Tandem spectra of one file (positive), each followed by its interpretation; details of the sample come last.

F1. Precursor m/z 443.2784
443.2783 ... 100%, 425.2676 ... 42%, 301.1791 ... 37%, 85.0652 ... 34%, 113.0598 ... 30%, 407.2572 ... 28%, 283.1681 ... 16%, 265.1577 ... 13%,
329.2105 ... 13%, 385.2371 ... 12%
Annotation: Fragment formulas: 425.2676 C27H37O4+, 301.1791 C19H25O3+, 85.0652 C5H9O+. The ion is C27H39O5+. Class: Steroids and steroid derivatives. It comes off at 4.0 min.

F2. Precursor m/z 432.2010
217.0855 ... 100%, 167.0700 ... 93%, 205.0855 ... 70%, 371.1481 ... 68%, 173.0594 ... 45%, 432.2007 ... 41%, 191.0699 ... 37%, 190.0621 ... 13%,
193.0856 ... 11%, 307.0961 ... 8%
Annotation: Ion formula probably C23H30NO7+. It comes off at 4.1 min.

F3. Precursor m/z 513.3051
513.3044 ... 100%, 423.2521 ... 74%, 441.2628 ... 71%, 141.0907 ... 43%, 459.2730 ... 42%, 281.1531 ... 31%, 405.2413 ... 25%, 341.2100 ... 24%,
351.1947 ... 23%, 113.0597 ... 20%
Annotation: Main product ions: 441.2628 C27H37O5+, 423.2521 C27H35O4+. C27H45O9+; most likely C27H44O9 as [M+H]+. No structure assigned. It comes off at 4.0 min.

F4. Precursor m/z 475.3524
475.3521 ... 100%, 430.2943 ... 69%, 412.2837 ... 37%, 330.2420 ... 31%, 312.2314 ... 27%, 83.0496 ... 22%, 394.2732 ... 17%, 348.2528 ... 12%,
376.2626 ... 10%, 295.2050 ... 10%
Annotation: The ion is C28H47N2O4+. Class: Steroids and steroid derivatives. It comes off at 4.1 min.

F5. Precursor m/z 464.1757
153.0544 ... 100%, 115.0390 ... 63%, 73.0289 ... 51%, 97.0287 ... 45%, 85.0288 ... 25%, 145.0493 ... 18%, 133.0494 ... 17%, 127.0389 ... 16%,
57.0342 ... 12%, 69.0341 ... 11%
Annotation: Putatively Gaultherin (C19H26O12, [M+NH4]+): COC(=O)c1ccccc1OC1OC(COC2OCC(O)C(O)C2O)C(O)C(O)C1O Isomers are not excluded. It comes off at 4.0 min.

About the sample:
Species: Sarcococca ruscifolia
Mass spectrometer: Orbitrap Fusion
Run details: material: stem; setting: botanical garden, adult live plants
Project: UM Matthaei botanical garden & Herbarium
